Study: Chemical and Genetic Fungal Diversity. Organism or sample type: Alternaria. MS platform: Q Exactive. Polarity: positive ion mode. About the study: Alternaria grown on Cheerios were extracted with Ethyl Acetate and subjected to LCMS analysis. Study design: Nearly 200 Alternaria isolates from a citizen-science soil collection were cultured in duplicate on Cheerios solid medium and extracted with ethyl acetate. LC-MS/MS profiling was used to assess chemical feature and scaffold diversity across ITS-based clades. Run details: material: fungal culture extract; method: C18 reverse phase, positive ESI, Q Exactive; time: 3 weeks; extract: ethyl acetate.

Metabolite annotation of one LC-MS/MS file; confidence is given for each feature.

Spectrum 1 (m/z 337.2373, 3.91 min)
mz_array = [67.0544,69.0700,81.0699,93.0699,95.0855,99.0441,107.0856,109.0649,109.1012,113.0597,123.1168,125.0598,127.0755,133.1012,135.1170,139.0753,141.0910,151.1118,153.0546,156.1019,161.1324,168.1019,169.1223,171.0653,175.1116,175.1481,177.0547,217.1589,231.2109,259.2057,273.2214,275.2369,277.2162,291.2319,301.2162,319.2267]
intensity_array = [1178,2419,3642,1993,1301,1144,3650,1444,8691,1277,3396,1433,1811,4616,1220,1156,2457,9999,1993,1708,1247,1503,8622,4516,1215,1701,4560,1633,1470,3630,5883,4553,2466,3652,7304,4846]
assignment = ["C5H7+","C5H9+","C6H9+","C7H9+","C7H11+","C5H7O2+","C8H11+","C7H9O+","C8H13+","C6H9O2+","C9H15+","C7H9O2+","C7H11O2+","C10H13+","C10H15+","C8H11O2+","C8H13O2+","C10H15O+","C8H9O3+","","C12H17+","","C10H17O2+","C8H11O4+","C12H15O+","C13H19+","C10H9O3+","C15H21O+","C17H27+","C18H27O+","C19H29O+","C19H31O+","C18H29O2+","C19H31O2+","C20H29O2+","C20H31O3+"]
The ion is C20H33O4+. Confidence 1.00.

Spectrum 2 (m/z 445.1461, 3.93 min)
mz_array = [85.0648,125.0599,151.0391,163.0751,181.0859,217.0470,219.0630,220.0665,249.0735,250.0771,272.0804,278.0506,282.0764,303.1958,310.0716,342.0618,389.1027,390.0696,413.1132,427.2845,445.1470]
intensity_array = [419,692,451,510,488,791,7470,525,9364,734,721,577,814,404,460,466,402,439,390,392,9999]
assignment = ["C5H9O+","C7H9O2+","C8H7O3+","C10H11O2+","C10H13O3+","C10H10NaO4+","C10H12NaO4+","","C11H14NaO5+","","","","","","","","","","","","C21H26NaO9+ precursor"]
Likely formula C21H26O9 ([M+Na]+, ion C21H26NaO9+). Confidence 0.95.

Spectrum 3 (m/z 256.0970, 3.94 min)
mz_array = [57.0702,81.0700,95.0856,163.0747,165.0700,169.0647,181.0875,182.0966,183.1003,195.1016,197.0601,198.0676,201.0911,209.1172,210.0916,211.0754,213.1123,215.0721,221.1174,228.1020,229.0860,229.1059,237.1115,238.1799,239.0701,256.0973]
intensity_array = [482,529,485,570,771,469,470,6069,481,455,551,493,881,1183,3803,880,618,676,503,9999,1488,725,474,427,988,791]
assignment = ["","C6H9+","","C10H11O2+","C13H9+","C12H9O+","","C13H12N+","","","C13H9O2+","","C13H13O2+","","C14H12NO+","C14H11O2+","","","","C14H14NO2+","C14H13O3+","","","","C15H11O3+","C15H14NO3+ precursor"]
The ion is C15H14NO3+. Confidence 0.99.

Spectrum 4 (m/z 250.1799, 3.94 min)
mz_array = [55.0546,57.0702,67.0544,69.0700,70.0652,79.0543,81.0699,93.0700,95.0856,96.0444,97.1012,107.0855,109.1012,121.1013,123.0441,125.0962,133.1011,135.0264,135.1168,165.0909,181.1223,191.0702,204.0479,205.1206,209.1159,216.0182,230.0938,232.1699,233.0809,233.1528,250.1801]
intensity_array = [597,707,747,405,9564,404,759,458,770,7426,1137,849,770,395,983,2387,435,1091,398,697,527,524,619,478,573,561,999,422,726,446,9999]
assignment = ["C4H7+","C4H9+","C5H7+","C5H9+","C4H8N+","C6H7+","C6H9+","C7H9+","C7H11+","C5H6NO+","C7H13+","C8H11+","C8H13+","C9H13+","C7H7O2+","C8H13O+","C10H13+","","C10H15+","C10H13O2+","C11H17O2+","","","","","","","C15H22NO+","","C15H21O2+","C15H24NO2+ precursor"]
Likely formula C15H23NO2 ([M+H]+, ion C15H24NO2+). Class: Organooxygen compounds. Confidence 0.73.
Candidates for C15H23NO2 [M+H]+, with the chance of each: 1-(2,3-dihydro-1H-pyrrol-1-yl)-2-methyldec-8-ene-1,3-dione, CC=CCCCCC(=O)C(C)C(=O)N1C=CCC1 0.51; something else 0.49

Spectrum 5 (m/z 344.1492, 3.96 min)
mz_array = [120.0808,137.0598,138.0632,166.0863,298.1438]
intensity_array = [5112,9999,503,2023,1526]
assignment = ["C8H10N+","C8H9O2+","","C9H12NO2+","C18H20NO3+"]
The ion is C19H22NO5+. Class: Carboxylic acids and derivatives. Confidence 1.00.

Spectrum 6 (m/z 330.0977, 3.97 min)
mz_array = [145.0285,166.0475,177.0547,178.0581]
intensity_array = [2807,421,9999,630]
assignment = ["C9H5O2+","","C10H9O3+",""]
The ion is C17H16NO6+. Class: Cinnamic acids and derivatives. Confidence 1.00.

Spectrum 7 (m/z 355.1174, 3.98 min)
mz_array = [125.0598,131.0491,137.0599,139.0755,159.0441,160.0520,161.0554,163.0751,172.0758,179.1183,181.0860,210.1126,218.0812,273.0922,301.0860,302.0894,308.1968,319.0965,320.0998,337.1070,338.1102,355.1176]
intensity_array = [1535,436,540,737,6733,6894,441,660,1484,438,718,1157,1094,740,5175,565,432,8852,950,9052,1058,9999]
assignment = ["C7H9O2+","C9H7O+","C8H9O2+","C8H11O2+","C10H7O2+","C10H8O2+•","","C10H11O2+","","","C10H13O3+","","","","C20H13O3+","","","C20H15O4+","","C20H17O5+","","C20H19O6+ precursor"]
The ion is C20H19O6+. Confidence 0.94.

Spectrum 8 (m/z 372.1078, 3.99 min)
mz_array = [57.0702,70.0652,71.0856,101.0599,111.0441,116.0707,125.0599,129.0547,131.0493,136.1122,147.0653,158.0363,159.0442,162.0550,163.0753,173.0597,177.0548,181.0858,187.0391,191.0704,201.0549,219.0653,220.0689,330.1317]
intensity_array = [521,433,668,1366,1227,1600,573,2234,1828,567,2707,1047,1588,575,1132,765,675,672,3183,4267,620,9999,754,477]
assignment = ["C4H9+","C4H8N+","C5H11+","C5H9O2+","C6H7O2+","C5H10NO2+","C7H9O2+","C6H9O3+","C9H7O+","","C6H11O4+","C10H6O2+•","C10H7O2+","C9H8NO2+","C10H11O2+","C11H9O2+","C10H9O3+","C10H13O3+","C11H7O3+","C11H11O3+","C12H9O3+","C12H11O4+","",""]
The ion is C19H18NO7+. Class: Benzene and substituted derivatives. Confidence 0.99.

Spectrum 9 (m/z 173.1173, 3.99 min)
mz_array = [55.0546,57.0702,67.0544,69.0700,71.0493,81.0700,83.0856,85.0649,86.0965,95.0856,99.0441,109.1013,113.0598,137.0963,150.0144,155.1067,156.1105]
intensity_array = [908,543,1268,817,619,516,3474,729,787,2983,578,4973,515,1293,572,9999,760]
assignment = ["C4H7+","C4H9+","C5H7+","C5H9+","C4H7O+","C6H9+","C6H11+","C5H9O+","","C7H11+","C5H7O2+","C8H13+","C6H9O2+","C9H13O+","","C9H15O2+",""]
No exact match. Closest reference: gamma-Decalactone, CCCCCCC1CCC(=O)O1 ([M+H]+ 171.1380), shifted by +1.9793 (+O -CH2). Formula C9H16O3, [M+H]+. The link is tentative.

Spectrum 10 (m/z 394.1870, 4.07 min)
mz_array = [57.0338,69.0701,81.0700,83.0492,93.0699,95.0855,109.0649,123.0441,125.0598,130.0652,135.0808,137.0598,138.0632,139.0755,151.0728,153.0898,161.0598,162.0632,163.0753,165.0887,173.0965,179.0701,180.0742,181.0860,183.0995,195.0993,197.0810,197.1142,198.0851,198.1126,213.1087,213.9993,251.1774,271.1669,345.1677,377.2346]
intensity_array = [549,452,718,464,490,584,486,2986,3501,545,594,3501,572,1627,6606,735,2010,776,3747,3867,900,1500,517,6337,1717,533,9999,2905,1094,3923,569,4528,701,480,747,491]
assignment = ["C3H5O+","C5H9+","C6H9+","C5H7O+","C7H9+","C7H11+","C7H9O+","C7H7O2+","C7H9O2+","","C9H11O+","C8H9O2+","","C8H11O2+","","","C10H9O2+","","C10H11O2+","","C12H13O+","C10H11O3+","","C10H13O3+","","","C10H13O4+","","","C10H16NO3+","","C7H4NO7+","","","",""]
The ion is C20H28NO7+. Confidence 0.95.

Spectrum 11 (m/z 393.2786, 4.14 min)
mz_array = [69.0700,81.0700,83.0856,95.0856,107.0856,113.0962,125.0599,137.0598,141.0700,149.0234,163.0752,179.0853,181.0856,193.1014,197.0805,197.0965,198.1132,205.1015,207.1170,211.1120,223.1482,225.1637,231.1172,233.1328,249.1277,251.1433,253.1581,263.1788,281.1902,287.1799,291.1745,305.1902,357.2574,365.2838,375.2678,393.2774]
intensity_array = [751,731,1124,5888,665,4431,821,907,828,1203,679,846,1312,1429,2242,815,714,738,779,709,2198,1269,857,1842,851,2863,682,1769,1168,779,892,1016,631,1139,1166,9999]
assignment = ["C5H9+","C6H9+","C6H11+","C7H11+","C8H11+","C7H13O+","C7H9O2+","C8H9O2+","C11H9+","","C10H11O2+","C14H11+","","C15H13+","","C14H13O+","","C16H13+","C16H15+","C15H15O+","C17H19+","C17H21+","","C18H17+","C18H17O+","C18H19O+","C18H21O+","C20H23+","C20H25O+","","C21H23O+","C22H25O+","C27H33+","C26H37O+","C27H35O+","C27H37O2+ precursor"]
Tentative composition C27H37O2+. Another ion of the same compound would help confirm this. Confidence 0.76.

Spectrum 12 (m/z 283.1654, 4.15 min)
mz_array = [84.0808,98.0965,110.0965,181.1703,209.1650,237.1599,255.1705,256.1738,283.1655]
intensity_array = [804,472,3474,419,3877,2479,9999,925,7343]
assignment = ["C5H10N+","C6H12N+","C7H12N+","C11H21N2+","C12H21N2O+","C13H21N2O2+","C13H23N2O3+","","C14H23N2O4+ precursor"]
The ion is C14H23N2O4+. Class: Carboxylic acids and derivatives. Confidence 0.94.

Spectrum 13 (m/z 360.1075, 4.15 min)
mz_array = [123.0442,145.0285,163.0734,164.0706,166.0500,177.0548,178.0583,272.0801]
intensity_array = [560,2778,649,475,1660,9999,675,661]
assignment = ["C7H7O2+","C9H5O2+","","C9H10NO2+","C8H8NO3+","C10H9O3+","",""]
Likely formula C18H17NO7 ([M+H]+, ion C18H18NO7+). Class: Cinnamic acids and derivatives. Confidence 0.94.

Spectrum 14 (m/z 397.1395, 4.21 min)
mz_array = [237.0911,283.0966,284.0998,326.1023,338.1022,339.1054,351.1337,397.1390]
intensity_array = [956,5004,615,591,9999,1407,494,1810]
assignment = ["C16H13O2+","C17H15O4+","","C18H16NO5+","C19H16NO5+","","C20H19N2O4+","C21H21N2O6+ precursor"]
Tentative composition C21H21N2O6+. Confidence 0.69.

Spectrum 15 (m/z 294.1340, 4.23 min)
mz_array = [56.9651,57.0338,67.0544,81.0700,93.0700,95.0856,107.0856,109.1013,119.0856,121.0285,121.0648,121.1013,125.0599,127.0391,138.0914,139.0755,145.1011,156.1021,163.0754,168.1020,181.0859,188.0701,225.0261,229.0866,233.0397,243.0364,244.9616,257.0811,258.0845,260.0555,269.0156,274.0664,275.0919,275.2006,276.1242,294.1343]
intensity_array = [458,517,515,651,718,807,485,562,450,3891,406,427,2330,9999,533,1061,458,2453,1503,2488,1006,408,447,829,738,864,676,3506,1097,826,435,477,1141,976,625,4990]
assignment = ["","C3H5O+","C5H7+","C6H9+","C7H9+","C7H11+","C8H11+","C8H13+","C9H11+","C7H5O2+","C8H9O+","C9H13+","C7H9O2+","C6H7O3+","C8H12NO+","C8H11O2+","C11H13+","C8H14NO2+","C10H11O2+","C9H14NO2+","C10H13O3+","C11H10NO2+","","C14H13O3+","","","","","","","","","","","","C15H20NO5+ precursor"]
Likely formula C15H19NO5 ([M+H]+, ion C15H20NO5+). Confidence 0.90.

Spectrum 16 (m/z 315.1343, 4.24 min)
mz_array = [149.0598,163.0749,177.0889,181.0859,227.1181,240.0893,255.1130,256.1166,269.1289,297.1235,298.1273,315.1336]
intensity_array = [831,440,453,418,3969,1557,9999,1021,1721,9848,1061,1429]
assignment = ["C9H9O2+","C10H11O2+","","C10H13O3+","C14H15N2O+","C14H12N2O2+•","C15H15N2O2+","","C16H17N2O2+","C17H17N2O3+","","C17H19N2O4+ precursor"]
Likely formula C17H18N2O4 ([M+H]+, ion C17H19N2O4+). Confidence 0.95.

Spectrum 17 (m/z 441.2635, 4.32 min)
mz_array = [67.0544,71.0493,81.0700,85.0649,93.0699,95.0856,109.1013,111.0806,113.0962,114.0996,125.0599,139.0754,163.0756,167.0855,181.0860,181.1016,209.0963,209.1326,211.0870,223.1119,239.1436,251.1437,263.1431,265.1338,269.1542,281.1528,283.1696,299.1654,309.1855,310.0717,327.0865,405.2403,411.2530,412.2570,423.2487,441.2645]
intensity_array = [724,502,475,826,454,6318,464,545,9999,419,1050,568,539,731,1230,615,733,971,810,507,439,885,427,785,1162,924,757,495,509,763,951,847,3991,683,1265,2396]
assignment = ["C5H7+","C4H7O+","C6H9+","C5H9O+","C7H9+","C7H11+","C8H13+","C7H11O+","C7H13O+","","C7H9O2+","C8H11O2+","C10H11O2+","C13H11+","C10H13O3+","C14H13+","C15H13O+","C16H17+","","C16H15O+","C17H19O+","C18H19O+","C19H19O+","","C18H21O2+","C19H21O2+","C19H23O2+","","C21H25O2+","","","","C26H35O4+","","","C27H37O5+ precursor"]
The ion is C27H37O5+. Confidence 0.95.

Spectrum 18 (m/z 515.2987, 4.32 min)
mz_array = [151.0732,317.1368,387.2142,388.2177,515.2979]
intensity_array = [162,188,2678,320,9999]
assignment = ["C7H12NaO2+","C16H22NaO5+","C21H32NaO5+","","C28H44NaO7+ precursor"]
Likely formula C28H44O7 ([M+Na]+, ion C28H44NaO7+). Confidence 0.93.
